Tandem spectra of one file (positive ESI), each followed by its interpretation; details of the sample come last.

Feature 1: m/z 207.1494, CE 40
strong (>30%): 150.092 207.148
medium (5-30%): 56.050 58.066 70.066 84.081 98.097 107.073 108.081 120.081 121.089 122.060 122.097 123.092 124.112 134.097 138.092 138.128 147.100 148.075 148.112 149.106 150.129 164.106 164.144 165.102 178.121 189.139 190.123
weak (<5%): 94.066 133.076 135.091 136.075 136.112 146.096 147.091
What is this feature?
Not annotated. Retention time: 314 s.

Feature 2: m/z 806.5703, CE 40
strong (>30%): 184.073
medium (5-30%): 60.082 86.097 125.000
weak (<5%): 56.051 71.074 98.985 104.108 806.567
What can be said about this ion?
Level 3: PC 38:6 | C46H80NO8P | [M+H]+. Retention time: 315 s.

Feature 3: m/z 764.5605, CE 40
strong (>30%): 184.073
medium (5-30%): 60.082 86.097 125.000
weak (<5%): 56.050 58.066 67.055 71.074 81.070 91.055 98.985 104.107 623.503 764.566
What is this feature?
[M+H]+ of PC O-36:6, C44H78NO7P (rule-based lipid annotation). Retention time: 317 s.

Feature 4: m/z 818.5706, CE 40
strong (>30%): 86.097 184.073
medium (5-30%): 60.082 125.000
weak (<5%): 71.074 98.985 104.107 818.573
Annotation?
Ion formula C47H81NO8P+; adduct and structure open. Retention time: 318 s.

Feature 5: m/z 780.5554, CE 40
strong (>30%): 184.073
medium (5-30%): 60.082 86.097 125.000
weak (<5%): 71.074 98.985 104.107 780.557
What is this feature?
[M+H]+ of PC 36:5, C44H78NO8P (rule-based lipid annotation). Only the total of carbons and double bonds is known. Retention time: 321 s.

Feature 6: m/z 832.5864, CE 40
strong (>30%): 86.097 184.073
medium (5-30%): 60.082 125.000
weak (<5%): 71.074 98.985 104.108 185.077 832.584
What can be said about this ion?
Fragments are those of a phosphatidylcholine. Mass fits PC 40:7, C48H82NO8P, as [M+H]+. Only the total of carbons and double bonds is known. Retention time: 324 s.

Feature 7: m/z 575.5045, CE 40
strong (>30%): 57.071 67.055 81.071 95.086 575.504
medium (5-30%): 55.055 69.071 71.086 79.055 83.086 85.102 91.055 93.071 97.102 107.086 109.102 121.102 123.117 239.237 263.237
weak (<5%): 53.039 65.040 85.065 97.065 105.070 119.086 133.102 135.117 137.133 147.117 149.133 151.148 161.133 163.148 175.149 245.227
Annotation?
Likely formula C37H68O5 ([M+H-H2O]+, ion C37H67O4+). Retention time: 325 s.

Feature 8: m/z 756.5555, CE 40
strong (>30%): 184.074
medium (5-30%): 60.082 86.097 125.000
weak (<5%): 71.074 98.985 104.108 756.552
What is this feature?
Lipid: PC 34:3 (C42H78NO8P, [M+H]+). Retention time: 327 s.

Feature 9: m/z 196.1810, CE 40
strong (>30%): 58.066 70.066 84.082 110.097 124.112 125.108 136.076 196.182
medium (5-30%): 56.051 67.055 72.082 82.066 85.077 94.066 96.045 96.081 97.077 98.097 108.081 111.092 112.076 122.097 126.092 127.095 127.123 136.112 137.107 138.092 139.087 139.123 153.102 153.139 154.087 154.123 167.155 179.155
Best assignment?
Ion formula C11H22N3+; adduct and structure open. Retention time: 331 s.

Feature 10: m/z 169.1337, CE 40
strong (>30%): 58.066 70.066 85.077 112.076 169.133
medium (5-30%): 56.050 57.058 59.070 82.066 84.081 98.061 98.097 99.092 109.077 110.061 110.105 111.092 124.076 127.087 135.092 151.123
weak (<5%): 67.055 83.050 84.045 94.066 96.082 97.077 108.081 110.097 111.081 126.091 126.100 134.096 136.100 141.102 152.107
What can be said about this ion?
Ion formula C9H17N2O+; adduct and structure open. Retention time: 333 s.

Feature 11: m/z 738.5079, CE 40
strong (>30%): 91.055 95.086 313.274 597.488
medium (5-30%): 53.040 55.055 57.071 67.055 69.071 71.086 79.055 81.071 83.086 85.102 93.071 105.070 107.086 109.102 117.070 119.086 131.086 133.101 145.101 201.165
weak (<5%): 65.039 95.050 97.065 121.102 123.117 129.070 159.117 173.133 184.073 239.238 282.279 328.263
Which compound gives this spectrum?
Level 3: PE 36:5 | C41H72NO8P | [M+H]+. Only the total of carbons and double bonds is known. Retention time: 337 s.

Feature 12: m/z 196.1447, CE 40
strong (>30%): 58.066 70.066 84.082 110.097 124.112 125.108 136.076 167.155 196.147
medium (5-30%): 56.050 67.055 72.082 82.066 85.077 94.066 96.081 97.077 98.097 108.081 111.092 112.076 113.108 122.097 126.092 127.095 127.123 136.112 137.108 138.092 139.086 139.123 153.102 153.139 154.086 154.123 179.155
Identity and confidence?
Ion formula C10H18N3O+; adduct and structure open. Another ion of the same compound would help confirm this. Retention time: 337 s.

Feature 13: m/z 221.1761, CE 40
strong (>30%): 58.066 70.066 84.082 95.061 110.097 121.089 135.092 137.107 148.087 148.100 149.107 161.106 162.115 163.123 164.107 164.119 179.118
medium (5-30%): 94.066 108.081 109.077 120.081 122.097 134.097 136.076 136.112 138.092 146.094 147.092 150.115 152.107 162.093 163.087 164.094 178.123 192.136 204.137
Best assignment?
Ion formula C12H21N4+; adduct and structure open. Another ion of the same compound would help confirm this. Retention time: 338 s.

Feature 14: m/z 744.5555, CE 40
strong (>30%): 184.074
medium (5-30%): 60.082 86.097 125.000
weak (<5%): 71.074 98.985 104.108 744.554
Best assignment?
Ion formula C41H79NO8P+; adduct and structure open. Retention time: 344 s.

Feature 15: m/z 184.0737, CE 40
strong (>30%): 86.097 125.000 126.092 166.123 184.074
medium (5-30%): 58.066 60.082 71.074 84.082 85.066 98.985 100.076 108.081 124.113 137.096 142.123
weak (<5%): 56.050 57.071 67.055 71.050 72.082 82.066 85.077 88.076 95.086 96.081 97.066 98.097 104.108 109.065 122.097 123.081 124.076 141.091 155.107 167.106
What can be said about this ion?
Ion formula C5H15NO4P+; adduct and structure open. Likely class: Organic phosphoric acids and derivatives. Retention time: 347 s.

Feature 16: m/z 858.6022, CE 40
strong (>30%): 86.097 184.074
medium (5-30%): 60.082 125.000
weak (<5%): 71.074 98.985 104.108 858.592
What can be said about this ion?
phosphatidylcholine; PC 42:8; C50H84NO8P; [M+H]+. Retention time: 348 s.

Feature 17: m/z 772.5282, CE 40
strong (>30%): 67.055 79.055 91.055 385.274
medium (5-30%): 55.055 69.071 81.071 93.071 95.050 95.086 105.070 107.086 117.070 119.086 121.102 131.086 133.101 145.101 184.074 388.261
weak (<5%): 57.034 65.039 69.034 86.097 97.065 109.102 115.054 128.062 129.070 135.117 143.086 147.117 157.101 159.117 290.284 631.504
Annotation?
Tentative: PE O-40:9 (C45H74NO7P, [M+H]+). Compound class: ether phosphatidylethanolamine. Retention time: 349 s.

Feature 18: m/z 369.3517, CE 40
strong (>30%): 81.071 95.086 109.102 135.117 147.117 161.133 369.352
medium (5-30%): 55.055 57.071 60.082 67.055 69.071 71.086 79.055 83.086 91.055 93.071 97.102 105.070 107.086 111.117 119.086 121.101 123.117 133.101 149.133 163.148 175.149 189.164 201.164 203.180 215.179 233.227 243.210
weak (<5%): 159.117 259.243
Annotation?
Ion formula C27H45+; adduct and structure open. Likely class: Steroids and steroid derivatives. Retention time: 350 s.
Ranked candidates: Cholestan-3-One, CC(C)CCCC(C)C1CCC2C3CCC4CC(=O)CCC4(C)C3CCC12C as [M+H-H2O]+, p=0.18 | 5-beta-cholestan-3-beta,6-beta-diol, CC(C)CCCC(C)C1CCC2C3CC(O)C4CC(O)CCC4(C)C3CCC12C as [M+H-2H2O]+, p=0.07 | 5beta-cholestane-3alpha,7alpha-diol, CC(C)CCCC(C)C1CCC2C3C(O)CC4CC(O)CCC4(C)C3CCC12C as [M+H-2H2O]+, p=0.06 | 5alpha-Hydroxycholesterol, CC(C)CCCC(C)C1CCC2C3CCC4(O)CC(O)CCC4(C)C3CCC12C as [M+H-2H2O]+, p=0.06 | CC(C)CCCC(C)C1CCC2C3CCC4CC(O)CC(O)C4(C)C3CCC12C as [M+H-2H2O]+, p=0.05 | none of these, p=0.58

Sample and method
Organism: Mus musculus
MS platform: Thermo Q Exactive Plus Orbitrap
Study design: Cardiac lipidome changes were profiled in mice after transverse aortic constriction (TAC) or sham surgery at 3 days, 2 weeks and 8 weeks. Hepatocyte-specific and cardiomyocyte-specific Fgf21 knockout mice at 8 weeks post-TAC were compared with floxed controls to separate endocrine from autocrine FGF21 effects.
This injection: time: 8 weeks post-surgery; treatment: transverse aortic constriction; genotype: Fgf21 floxed control (wild type); method: positive ion mode, reversed phase C18; material: heart
Dataset: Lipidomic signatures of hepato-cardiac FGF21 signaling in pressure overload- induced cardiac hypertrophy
